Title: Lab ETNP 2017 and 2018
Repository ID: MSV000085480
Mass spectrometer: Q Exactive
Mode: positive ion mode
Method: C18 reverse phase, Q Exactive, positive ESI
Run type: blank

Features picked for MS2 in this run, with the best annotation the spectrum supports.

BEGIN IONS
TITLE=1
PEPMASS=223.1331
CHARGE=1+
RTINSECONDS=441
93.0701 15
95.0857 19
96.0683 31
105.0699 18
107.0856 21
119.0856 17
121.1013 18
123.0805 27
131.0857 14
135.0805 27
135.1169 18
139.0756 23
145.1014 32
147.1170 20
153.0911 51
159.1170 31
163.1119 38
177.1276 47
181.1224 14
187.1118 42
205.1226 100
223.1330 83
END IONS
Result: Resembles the [M+H-H2O]+ spectrum of 2-(6-hydroxy-6-methyloctyl)-2H-furan-5-one (CCC(C)(O)CCCCCC1C=CC(=O)O1, m/z 209.1536); the precursor differs by +O -H2. That gives C13H19O3+. Treat the relationship as a lead only.
Assigned peaks: m/z 93.0701 C7H9+; m/z 95.0857 C7H11+; m/z 105.0699 C8H9+; m/z 107.0856 C8H11+; m/z 119.0856 C9H11+; m/z 121.1013 C9H13+; m/z 123.0805 C8H11O+; m/z 131.0857 C10H11+ (loss of C3H8O3); m/z 135.0805 C9H11O+ (loss of C4H8O2); m/z 135.1169 C10H15+ (loss of C3H4O3); m/z 139.0756 C8H11O2+ (loss of C5H8O); m/z 145.1014 C11H13+ (loss of C2H6O3); m/z 147.1170 C11H15+ (loss of C2H4O3); m/z 153.0911 C9H13O2+ (loss of C4H6O); m/z 163.1119 C11H15O+ (loss of C2H4O2); m/z 177.1276 C12H17O+ (loss of CH2O2); m/z 187.1118 C13H15O+ (loss of 2 H2O); m/z 205.1226 C13H17O2+ (loss of H2O); m/z 223.1330 precursor

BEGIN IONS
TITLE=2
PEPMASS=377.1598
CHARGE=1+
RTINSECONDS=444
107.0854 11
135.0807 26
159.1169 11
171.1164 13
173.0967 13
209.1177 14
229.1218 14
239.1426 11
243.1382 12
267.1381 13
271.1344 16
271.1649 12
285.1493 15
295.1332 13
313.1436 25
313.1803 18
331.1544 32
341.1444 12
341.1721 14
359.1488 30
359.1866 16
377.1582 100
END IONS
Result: Likely formula C20H24O7 ([M+H]+, ion C20H25O7+). Confidence 0.92.
Assigned peaks: m/z 107.0854 C8H11+; m/z 135.0807 C9H11O+; m/z 159.1169 C12H15+; m/z 171.1164 C13H15+; m/z 173.0967 C12H13O+; m/z 209.1177 C12H17O3+; m/z 229.1218 C15H17O2+; m/z 239.1426 C17H19O+; m/z 243.1382 C16H19O2+; m/z 267.1381 C18H19O2+; m/z 285.1493 C18H21O3+ (loss of C2H4O4); m/z 295.1332 C19H19O3+ (loss of CH6O4); m/z 313.1436 C19H21O4+ (loss of CH2O2 + H2O); m/z 331.1544 C19H23O5+ (loss of CH2O2); m/z 359.1488 C20H23O6+ (loss of H2O); m/z 377.1582 precursor

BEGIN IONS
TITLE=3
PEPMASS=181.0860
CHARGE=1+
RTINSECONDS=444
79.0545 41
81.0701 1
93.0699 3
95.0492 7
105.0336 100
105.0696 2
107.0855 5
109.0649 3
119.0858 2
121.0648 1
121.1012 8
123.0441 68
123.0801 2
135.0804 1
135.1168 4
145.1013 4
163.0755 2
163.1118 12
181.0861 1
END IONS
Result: Likely formula C10H12O3 ([M+H]+, ion C10H13O3+). Confidence 0.99.
Ranked candidates for C10H12O3 [M+H]+: 2-hydroxypropyl benzoate, CC(O)COC(=O)c1ccccc1 0.28; 1-hydroxypropan-2-yl benzoate, CC(CO)OC(=O)c1ccccc1 0.16; 3-hydroxypropyl benzoate, O=C(OCCCO)c1ccccc1 0.05; something else 0.51
Assigned peaks: m/z 79.0545 C6H7+; m/z 95.0492 C6H7O+ (loss of C4H6O2); m/z 105.0336 C7H5O+ (loss of C3H8O2); m/z 107.0855 C8H11+ (loss of C2H2O3); m/z 123.0441 C7H7O2+ (loss of C3H6O); m/z 181.0861 precursor

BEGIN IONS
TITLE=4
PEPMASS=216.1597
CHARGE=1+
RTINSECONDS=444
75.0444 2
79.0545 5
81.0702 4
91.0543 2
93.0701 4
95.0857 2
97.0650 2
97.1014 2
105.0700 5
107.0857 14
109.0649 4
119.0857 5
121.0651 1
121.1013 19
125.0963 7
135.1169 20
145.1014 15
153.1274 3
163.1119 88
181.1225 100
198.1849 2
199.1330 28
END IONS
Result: Level 3: related to the [M+NH4]+ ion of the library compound, CC(C)(O)C1CC=C(CCO)C(O)C1, with -H2 (-2.0157 Da). Formula C11H18O3, [M+NH4]+. The formula is firmer than the structure.
Assigned peaks: m/z 79.0545 C6H7+; m/z 81.0702 C6H9+; m/z 91.0543 C7H7+; m/z 93.0701 C7H9+; m/z 95.0857 C7H11+; m/z 97.0650 C6H9O+; m/z 105.0700 C8H9+; m/z 107.0857 C8H11+; m/z 109.0649 C7H9O+; m/z 119.0857 C9H11+ (loss of C2H11NO3); m/z 121.0651 C8H9O+ (loss of C3H13NO2); m/z 121.1013 C9H13+ (loss of C2H9NO3); m/z 125.0963 C8H13O+ (loss of C3H9NO2); m/z 145.1014 C11H13+ (loss of H9NO3); m/z 163.1119 C11H15O+ (loss of 2 H2O + NH3); m/z 181.1225 C11H17O2+ (loss of H2O + NH3)

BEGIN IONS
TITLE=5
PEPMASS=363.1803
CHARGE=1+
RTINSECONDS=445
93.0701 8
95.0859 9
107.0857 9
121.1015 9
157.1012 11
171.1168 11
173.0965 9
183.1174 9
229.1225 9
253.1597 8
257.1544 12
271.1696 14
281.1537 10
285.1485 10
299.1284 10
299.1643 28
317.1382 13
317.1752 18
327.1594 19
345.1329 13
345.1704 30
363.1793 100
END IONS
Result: Likely formula C20H26O6 ([M+H]+, ion C20H27O6+). Confidence 0.91.
Assigned peaks: m/z 93.0701 C7H9+; m/z 95.0859 C7H11+; m/z 107.0857 C8H11+; m/z 121.1015 C9H13+; m/z 157.1012 C12H13+; m/z 171.1168 C13H15+; m/z 173.0965 C12H13O+; m/z 183.1174 C14H15+; m/z 229.1225 C15H17O2+; m/z 253.1597 C18H21O+; m/z 257.1544 C17H21O2+; m/z 271.1696 C18H23O2+ (loss of C2H4O4); m/z 281.1537 C19H21O2+ (loss of CH6O4); m/z 285.1485 C18H21O3+ (loss of C2H6O3); m/z 299.1284 C18H19O4+ (loss of C2H8O2); m/z 299.1643 C19H23O3+ (loss of CH2O2 + H2O); m/z 317.1382 C18H21O5+ (loss of C2H6O); m/z 317.1752 C19H25O4+ (loss of CH2O2); m/z 327.1594 C20H23O4+ (loss of 2 H2O); m/z 345.1704 C20H25O5+ (loss of H2O); m/z 363.1793 precursor
